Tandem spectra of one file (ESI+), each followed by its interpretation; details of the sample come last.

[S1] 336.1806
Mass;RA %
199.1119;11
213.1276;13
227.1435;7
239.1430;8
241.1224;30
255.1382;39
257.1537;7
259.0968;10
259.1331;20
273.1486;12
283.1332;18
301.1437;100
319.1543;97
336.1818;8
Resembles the [M+NH4]+ spectrum of Psilostachyin B (C=C1C(=O)OC2C1CCC(C)=C1CCC(=O)OC12C, m/z 280.1543); the precursor differs by +C3H4O. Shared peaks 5, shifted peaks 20. Likely C18H22O5, observed as [M+NH4]+. The scaffold is a hypothesis. Retention 411 s.
Peak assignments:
- 336.1818 = C18H26NO5+ (precursor)
- 319.1543 = C18H23O5+
- 301.1437 = C18H21O4+
- 283.1332 = C18H19O3+
- 273.1486 = C17H21O3+
- 259.1331 = C16H19O3+
- 259.0968 = C15H15O4+
- 257.1537 = C17H21O2+
- 255.1382 = C17H19O2+
- 241.1224 = C16H17O2+
- 227.1435 = C16H19O+
- 213.1276 = C15H17O+
- 199.1119 = C14H15O+

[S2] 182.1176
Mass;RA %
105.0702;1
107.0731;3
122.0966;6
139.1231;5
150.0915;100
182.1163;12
Ion C10H16NO2+, likely [M+H]+ of C10H15NO2; structure open. Class: Pyridines and derivatives. Retention 415 s.
Peak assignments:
- 182.1163 = C10H16NO2+ (precursor)
- 150.0915 = C9H12NO+
- 122.0966 = C8H12N+

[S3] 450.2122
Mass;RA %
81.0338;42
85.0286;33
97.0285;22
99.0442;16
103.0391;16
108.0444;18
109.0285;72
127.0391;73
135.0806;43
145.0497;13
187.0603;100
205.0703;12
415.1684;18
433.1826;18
Ion C23H32NO8+, likely [M+NH4]+ of C23H28O8; structure open. Retention 420 s.
Peak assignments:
- 205.0703 = C8H13O6+
- 187.0603 = C8H11O5+
- 145.0497 = C6H9O4+
- 135.0806 = C9H11O+
- 127.0391 = C6H7O3+
- 109.0285 = C6H5O2+
- 103.0391 = C4H7O3+
- 99.0442 = C5H7O2+
- 97.0285 = C5H5O2+
- 85.0286 = C4H5O2+
- 81.0338 = C5H5O+

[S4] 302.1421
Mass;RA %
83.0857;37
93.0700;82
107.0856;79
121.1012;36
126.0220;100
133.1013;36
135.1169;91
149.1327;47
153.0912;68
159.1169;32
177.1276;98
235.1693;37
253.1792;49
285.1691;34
Ion formula C14H24NO4S+; adduct and structure open. Retention 437 s.
Peak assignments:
- 177.1276 = C12H17O+
- 159.1169 = C12H15+
- 153.0912 = C9H13O2+
- 149.1327 = C11H17+
- 135.1169 = C10H15+
- 133.1013 = C10H13+
- 126.0220 = C2H8NO3S+
- 121.1012 = C9H13+
- 107.0856 = C8H11+
- 93.0700 = C7H9+
- 83.0857 = C6H11+

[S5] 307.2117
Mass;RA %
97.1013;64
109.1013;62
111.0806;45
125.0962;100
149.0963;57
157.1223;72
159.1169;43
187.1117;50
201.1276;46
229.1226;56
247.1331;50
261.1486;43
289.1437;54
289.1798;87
Ion C15H31O6+, likely [M+H]+ of C15H30O6; structure open. Retention 447 s.
Peak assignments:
- 159.1169 = C12H15+
- 157.1223 = C9H17O2+
- 149.0963 = C10H13O+
- 125.0962 = C8H13O+
- 111.0806 = C7H11O+
- 109.1013 = C8H13+
- 97.1013 = C7H13+

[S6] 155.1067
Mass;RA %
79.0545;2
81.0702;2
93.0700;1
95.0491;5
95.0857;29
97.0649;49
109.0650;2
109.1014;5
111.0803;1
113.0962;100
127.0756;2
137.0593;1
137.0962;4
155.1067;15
Ion formula C9H15O2+; adduct and structure open. Retention 468 s.
Peak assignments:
- 155.1067 = C9H15O2+ (precursor)
- 137.0962 = C9H13O+
- 113.0962 = C7H13O+
- 109.1014 = C8H13+
- 97.0649 = C6H9O+
- 95.0857 = C7H11+
- 95.0491 = C6H7O+

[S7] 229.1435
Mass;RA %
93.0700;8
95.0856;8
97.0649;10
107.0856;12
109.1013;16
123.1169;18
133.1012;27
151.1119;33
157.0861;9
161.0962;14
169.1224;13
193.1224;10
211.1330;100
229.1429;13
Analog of 3-Butylidene-6,7-dihydroxy-4,5,6,7-tetrahydro-2-benzofuran-1(3H)-one (CCC=Cc1oc(O)c2c1CCC(O)C2O); mass difference +4.0313, +H4. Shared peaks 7, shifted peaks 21. That gives C12H20O4 ([M+H]+). The link is tentative. Retention 474 s.
Peak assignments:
- 229.1429 = C12H21O4+ (precursor)
- 211.1330 = C12H19O3+
- 193.1224 = C12H17O2+
- 169.1224 = C10H17O2+
- 161.0962 = C11H13O+
- 151.1119 = C10H15O+
- 133.1012 = C10H13+
- 123.1169 = C9H15+
- 109.1013 = C8H13+
- 107.0856 = C8H11+
- 95.0856 = C7H11+
- 93.0700 = C7H9+

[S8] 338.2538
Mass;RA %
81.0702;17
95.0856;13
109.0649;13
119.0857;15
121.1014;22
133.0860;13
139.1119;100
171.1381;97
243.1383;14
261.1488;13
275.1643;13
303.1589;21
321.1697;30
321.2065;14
Ion C16H36NO6+, likely [M+NH4]+ of C16H32O6; structure open. Retention 505 s.
Peak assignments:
- 171.1381 = C10H19O2+
- 139.1119 = C9H15O+
- 133.0860 = C6H13O3+
- 121.1014 = C9H13+
- 119.0857 = C9H11+
- 109.0649 = C7H9O+
- 95.0856 = C7H11+
- 81.0702 = C6H9+

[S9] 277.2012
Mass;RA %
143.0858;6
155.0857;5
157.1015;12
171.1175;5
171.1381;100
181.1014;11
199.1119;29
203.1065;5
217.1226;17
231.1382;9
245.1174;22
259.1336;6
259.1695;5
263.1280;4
Ion C14H29O5+, likely [M+H]+ of C14H28O5; structure open. Class: Fatty Acyls. Retention 512 s.
Peak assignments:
- 171.1381 = C10H19O2+
- 143.0858 = C11H11+

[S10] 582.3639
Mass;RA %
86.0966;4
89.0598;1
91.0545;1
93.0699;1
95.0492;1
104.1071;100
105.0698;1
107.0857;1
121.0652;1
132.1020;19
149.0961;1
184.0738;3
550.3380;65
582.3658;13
Ion formula C31H52NO9+; adduct and structure open. Another ion of the same compound would help confirm this. Retention 524 s.
Peak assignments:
- 582.3658 = C31H52NO9+ (precursor)
- 550.3380 = C30H48NO8+
- 132.1020 = C6H14NO2+
- 104.1071 = C5H14NO+
- 86.0966 = C5H12N+

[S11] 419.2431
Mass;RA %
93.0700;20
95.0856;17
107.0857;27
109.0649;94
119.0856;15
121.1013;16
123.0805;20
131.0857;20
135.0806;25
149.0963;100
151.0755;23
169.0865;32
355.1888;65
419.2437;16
Ion formula C24H35O6+; adduct and structure open. Retention 534 s.
Peak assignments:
- 419.2437 = C24H35O6+ (precursor)
- 169.0865 = C9H13O3+
- 151.0755 = C9H11O2+
- 149.0963 = C10H13O+
- 135.0806 = C9H11O+
- 131.0857 = C10H11+
- 123.0805 = C8H11O+
- 121.1013 = C9H13+
- 119.0856 = C9H11+
- 109.0649 = C7H9O+
- 107.0857 = C8H11+
- 95.0856 = C7H11+
- 93.0700 = C7H9+

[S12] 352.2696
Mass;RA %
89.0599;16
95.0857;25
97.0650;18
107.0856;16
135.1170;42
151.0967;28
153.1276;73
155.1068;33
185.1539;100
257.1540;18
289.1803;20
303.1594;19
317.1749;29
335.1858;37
Ion formula C17H38NO6+; adduct and structure open. Retention 539 s.
Peak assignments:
- 185.1539 = C11H21O2+
- 155.1068 = C9H15O2+
- 153.1276 = C10H17O+
- 151.0967 = C6H15O4+
- 135.1170 = C10H15+
- 107.0856 = C8H11+
- 97.0650 = C6H9O+
- 95.0857 = C7H11+
- 89.0599 = C4H9O2+

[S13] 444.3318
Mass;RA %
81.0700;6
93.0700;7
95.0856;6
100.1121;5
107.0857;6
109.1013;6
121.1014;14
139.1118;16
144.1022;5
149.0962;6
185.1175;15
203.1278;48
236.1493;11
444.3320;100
lyso-DGTS or lyso-DGTA betaine lipid; LDGTS 14:1; C24H45NO6; [M+H]+. Retention 549 s.
Peak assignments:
- 444.3320 = C24H46NO6+ (precursor)
- 236.1493 = C10H22NO5+
- 203.1278 = C10H19O4+
- 185.1175 = C10H17O3+
- 149.0962 = C10H13O+
- 144.1022 = C7H14NO2+
- 139.1118 = C9H15O+
- 121.1014 = C9H13+
- 109.1013 = C8H13+
- 107.0857 = C8H11+
- 100.1121 = C6H14N+
- 95.0856 = C7H11+
- 93.0700 = C7H9+
- 81.0700 = C6H9+

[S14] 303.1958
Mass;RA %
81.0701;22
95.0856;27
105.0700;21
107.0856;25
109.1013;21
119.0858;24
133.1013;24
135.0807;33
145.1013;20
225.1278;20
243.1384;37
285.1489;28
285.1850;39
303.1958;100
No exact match. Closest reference: Damsin, C=C1C(=O)OC2C1CCC(C)C1CCC(=O)C12C ([M+H]+ 249.1485), shifted by +54.0470 (+C4H6). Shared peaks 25, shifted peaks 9. Ion C19H27O3+, neutral C19H26O3. Treat the relationship as a lead only. Retention 569 s.
Peak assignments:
- 303.1958 = C19H27O3+ (precursor)
- 285.1850 = C19H25O2+
- 243.1384 = C16H19O2+
- 225.1278 = C16H17O+
- 145.1013 = C11H13+
- 135.0807 = C9H11O+
- 133.1013 = C10H13+
- 119.0858 = C9H11+
- 107.0856 = C8H11+
- 105.0700 = C8H9+
- 95.0856 = C7H11+
- 81.0701 = C6H9+

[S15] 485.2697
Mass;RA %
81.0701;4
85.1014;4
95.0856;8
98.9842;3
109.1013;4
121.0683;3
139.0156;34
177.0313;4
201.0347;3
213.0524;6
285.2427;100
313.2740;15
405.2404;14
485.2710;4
No confident match or formula. Retention 570 s.

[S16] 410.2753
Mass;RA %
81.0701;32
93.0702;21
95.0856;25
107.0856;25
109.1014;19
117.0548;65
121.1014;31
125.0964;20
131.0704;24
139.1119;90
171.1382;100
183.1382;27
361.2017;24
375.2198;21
Ion C19H40NO8+, likely [M+NH4]+ of C19H36O8; structure open. Retention 580 s.
Peak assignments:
- 183.1382 = C11H19O2+
- 171.1382 = C10H19O2+
- 139.1119 = C9H15O+
- 131.0704 = C6H11O3+
- 125.0964 = C8H13O+
- 121.1014 = C9H13+
- 117.0548 = C5H9O3+
- 109.1014 = C8H13+
- 107.0856 = C8H11+
- 95.0856 = C7H11+
- 93.0702 = C7H9+
- 81.0701 = C6H9+

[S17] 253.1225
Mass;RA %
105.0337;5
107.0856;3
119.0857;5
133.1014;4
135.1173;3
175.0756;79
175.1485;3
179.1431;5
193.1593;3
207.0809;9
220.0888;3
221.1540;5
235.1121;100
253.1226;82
Ion C17H17O2+, likely [M+H]+ of C17H16O2; structure open. Retention 582 s.
Peak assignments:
- 253.1226 = C17H17O2+ (precursor)
- 235.1121 = C17H15O+
- 207.0809 = C15H11O+
- 175.0756 = C11H11O2+
- 119.0857 = C9H11+
- 105.0337 = C7H5O+

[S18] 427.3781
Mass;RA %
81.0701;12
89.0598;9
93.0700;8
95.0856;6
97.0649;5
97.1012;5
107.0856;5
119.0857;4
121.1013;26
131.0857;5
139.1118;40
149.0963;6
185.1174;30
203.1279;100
Ion C26H51O4+, likely [M+H]+ of C26H50O4; structure open. Class: Fatty Acyls. Retention 591 s.
Ranked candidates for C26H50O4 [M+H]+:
- bis (2ethylhexyl) sebacate, CCCCC(CC)COC(=O)CCCCCCCCC(=O)OCC(CC)CCCC 23%
- Dioctyl sebacate, CCCCCCCCOC(=O)CCCCCCCCC(=O)OCCCCCCCC 9%
- 10-O-(2-ethylhexyl) 1-O-octyl decanedioate, CCCCCCCCOC(=O)CCCCCCCCC(=O)OCC(CC)CCCC 5%
- bis(6-methylheptyl) decanedioate, CC(C)CCCCCOC(=O)CCCCCCCCC(=O)OCCCCCC(C)C 4%
- not listed 59%
Peak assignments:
- 203.1279 = C10H19O4+
- 185.1174 = C10H17O3+
- 149.0963 = C10H13O+
- 139.1118 = C9H15O+
- 131.0857 = C10H11+
- 121.1013 = C9H13+
- 119.0857 = C9H11+
- 107.0856 = C8H11+
- 97.1012 = C7H13+
- 97.0649 = C6H9O+
- 95.0856 = C7H11+
- 93.0700 = C7H9+
- 81.0701 = C6H9+

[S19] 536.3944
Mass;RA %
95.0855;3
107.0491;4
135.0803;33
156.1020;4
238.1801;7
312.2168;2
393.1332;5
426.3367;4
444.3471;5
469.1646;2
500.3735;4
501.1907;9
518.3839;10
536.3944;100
Ion formula C31H54NO6+; adduct and structure open. Retention 594 s.
Peak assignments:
- 536.3944 = C31H54NO6+ (precursor)
- 518.3839 = C31H52NO5+
- 500.3735 = C31H50NO4+
- 444.3471 = C28H46NO3+
- 426.3367 = C28H44NO2+
- 312.2168 = C17H30NO4+
- 238.1801 = C14H24NO2+
- 156.1020 = C8H14NO2+
- 135.0803 = C9H11O+
- 107.0491 = C7H7O+
- 95.0855 = C7H11+

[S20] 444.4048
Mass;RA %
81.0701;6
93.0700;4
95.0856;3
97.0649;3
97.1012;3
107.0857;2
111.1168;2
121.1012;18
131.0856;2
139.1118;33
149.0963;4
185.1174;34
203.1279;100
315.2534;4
Ion formula C26H54NO4+; adduct and structure open. Retention 610 s.
Peak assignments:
- 203.1279 = C10H19O4+
- 185.1174 = C10H17O3+
- 139.1118 = C9H15O+
- 121.1012 = C9H13+
- 81.0701 = C6H9+

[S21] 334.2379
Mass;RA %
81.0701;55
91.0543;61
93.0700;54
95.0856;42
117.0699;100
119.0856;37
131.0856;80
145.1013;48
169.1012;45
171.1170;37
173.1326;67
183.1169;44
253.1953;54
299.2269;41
Ion formula C20H32NO3+; adduct and structure open. Retention 612 s.
Peak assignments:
- 253.1953 = C19H25+
- 183.1169 = C14H15+
- 173.1326 = C13H17+
- 171.1170 = C13H15+
- 169.1012 = C13H13+
- 145.1013 = C11H13+
- 131.0856 = C10H11+
- 119.0856 = C9H11+
- 117.0699 = C9H9+
- 95.0856 = C7H11+
- 93.0700 = C7H9+
- 91.0543 = C7H7+
- 81.0701 = C6H9+

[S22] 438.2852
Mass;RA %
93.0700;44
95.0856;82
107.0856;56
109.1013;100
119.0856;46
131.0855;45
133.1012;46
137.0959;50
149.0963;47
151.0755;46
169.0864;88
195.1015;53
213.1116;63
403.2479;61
Ion C24H40NO6+, likely [M+NH4]+ of C24H36O6; structure open. Retention 624 s.
Peak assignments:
- 403.2479 = C24H35O5+
- 213.1116 = C11H17O4+
- 195.1015 = C11H15O3+
- 169.0864 = C9H13O3+
- 151.0755 = C9H11O2+
- 149.0963 = C10H13O+
- 137.0959 = C9H13O+
- 133.1012 = C10H13+
- 131.0855 = C10H11+
- 119.0856 = C9H11+
- 109.1013 = C8H13+
- 107.0856 = C8H11+
- 95.0856 = C7H11+
- 93.0700 = C7H9+

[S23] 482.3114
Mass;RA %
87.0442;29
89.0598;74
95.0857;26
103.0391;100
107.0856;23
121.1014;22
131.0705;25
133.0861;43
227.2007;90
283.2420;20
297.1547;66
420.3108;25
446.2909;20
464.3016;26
Ion formula probably C26H44NO7+. Retention 627 s.
Peak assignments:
- 464.3016 = C26H42NO6+
- 446.2909 = C26H40NO5+
- 420.3108 = C25H42NO4+
- 283.2420 = C21H31+
- 227.2007 = C14H27O2+
- 131.0705 = C6H11O3+
- 121.1014 = C9H13+
- 107.0856 = C8H11+
- 103.0391 = C4H7O3+
- 95.0857 = C7H11+
- 87.0442 = C4H7O2+

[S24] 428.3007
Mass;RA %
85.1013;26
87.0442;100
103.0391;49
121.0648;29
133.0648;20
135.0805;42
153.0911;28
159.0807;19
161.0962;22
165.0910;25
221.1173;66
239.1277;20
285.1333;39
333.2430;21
Ion formula C23H42NO6+; adduct and structure open. Retention 633 s.
Peak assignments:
- 333.2430 = C21H33O3+
- 285.1333 = C14H21O6+
- 239.1277 = C13H19O4+
- 221.1173 = C13H17O3+
- 165.0910 = C10H13O2+
- 161.0962 = C11H13O+
- 159.0807 = C11H11O+
- 153.0911 = C9H13O2+
- 135.0805 = C9H11O+
- 133.0648 = C9H9O+
- 121.0648 = C8H9O+
- 103.0391 = C4H7O3+
- 87.0442 = C4H7O2+
- 85.1013 = C6H13+

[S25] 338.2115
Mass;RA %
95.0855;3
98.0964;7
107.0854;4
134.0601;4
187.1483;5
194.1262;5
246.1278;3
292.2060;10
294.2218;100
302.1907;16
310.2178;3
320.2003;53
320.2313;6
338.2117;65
Ion formula C22H28NO2+; adduct and structure open. Retention 637 s.
Peak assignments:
- 338.2117 = C22H28NO2+ (precursor)
- 320.2003 = C22H26NO+
- 302.1907 = C22H24N+
- 294.2218 = C21H28N+
- 292.2060 = C21H26N+
- 187.1483 = C14H19+
- 98.0964 = C6H12N+

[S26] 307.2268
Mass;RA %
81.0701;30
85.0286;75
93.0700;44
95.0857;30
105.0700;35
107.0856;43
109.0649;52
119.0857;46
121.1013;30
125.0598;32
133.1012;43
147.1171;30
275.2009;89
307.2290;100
Not annotated. Retention 641 s.

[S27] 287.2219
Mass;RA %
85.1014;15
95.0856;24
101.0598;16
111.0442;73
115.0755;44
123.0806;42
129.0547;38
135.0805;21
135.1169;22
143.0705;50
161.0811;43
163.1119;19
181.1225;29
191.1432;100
Ion C16H31O4+, likely [M+H]+ of C16H30O4; structure open. Retention 647 s.
Ranked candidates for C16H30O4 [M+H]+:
- 1-O-methyl 6-O-nonyl hexanedioate, CCCCCCCCCOC(=O)CCCCC(=O)OC 19%
- 7-nonoxy-7-oxoheptanoic acid, CCCCCCCCCOC(=O)CCCCCC(=O)O 15%
- 6-(8-methylnonoxy)-6-oxohexanoic acid, CC(C)CCCCCCCOC(=O)CCCCC(=O)O 6%
- not listed 60%
Peak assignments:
- 191.1432 = C13H19O+
- 161.0811 = C7H13O4+
- 143.0705 = C7H11O3+
- 135.1169 = C10H15+
- 135.0805 = C9H11O+
- 129.0547 = C6H9O3+
- 123.0806 = C8H11O+
- 115.0755 = C6H11O2+
- 111.0442 = C6H7O2+
- 101.0598 = C5H9O2+
- 95.0856 = C7H11+
- 85.1014 = C6H13+

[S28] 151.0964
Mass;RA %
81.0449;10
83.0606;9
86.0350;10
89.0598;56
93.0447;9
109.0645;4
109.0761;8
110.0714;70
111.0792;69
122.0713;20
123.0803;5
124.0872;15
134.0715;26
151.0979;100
Ion formula C7H11N4+; adduct and structure open. Retention 657 s.
Peak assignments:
- 151.0979 = C7H11N4+ (precursor)
- 134.0715 = C7H8N3+
- 124.0872 = C6H10N3+
- 122.0713 = C6H8N3+
- 110.0714 = C5H8N3+
- 109.0761 = C6H9N2+
- 93.0447 = C5H5N2+
- 83.0606 = C4H7N2+
- 81.0449 = C4H5N2+

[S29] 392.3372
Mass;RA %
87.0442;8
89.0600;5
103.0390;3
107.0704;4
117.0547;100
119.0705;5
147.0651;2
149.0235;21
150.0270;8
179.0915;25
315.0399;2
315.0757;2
Ion C21H46NO5+, likely [M+NH4]+ of C21H42O5; structure open. Retention 682 s.
Ranked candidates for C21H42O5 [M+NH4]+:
- CCCCCCCCCCCCCCOCCOCCOCC(=O)OC (in silico) 17%
- not listed 83%
Peak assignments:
- 179.0915 = C7H15O5+
- 119.0705 = C5H11O3+
- 117.0547 = C5H9O3+
- 107.0704 = C4H11O3+
- 87.0442 = C4H7O2+

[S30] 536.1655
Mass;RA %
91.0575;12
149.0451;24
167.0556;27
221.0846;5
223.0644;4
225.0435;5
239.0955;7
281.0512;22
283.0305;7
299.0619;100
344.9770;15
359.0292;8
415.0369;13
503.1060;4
No annotation. Retention 714 s.

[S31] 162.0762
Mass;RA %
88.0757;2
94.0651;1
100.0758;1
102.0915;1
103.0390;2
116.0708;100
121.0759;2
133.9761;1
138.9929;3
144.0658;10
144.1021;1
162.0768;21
Ion C6H12NO4+, likely [M+H]+ of C6H11NO4; structure open. Retention 779 s.
Peak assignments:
- 162.0768 = C6H12NO4+ (precursor)
- 144.0658 = C6H10NO3+
- 116.0708 = C5H10NO2+

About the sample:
Source given for the study: Ocean Environmental Samples
MS platform: Q Exactive
Study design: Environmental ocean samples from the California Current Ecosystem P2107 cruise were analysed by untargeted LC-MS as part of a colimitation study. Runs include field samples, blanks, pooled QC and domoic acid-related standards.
This injection: method: Q Exactive
Data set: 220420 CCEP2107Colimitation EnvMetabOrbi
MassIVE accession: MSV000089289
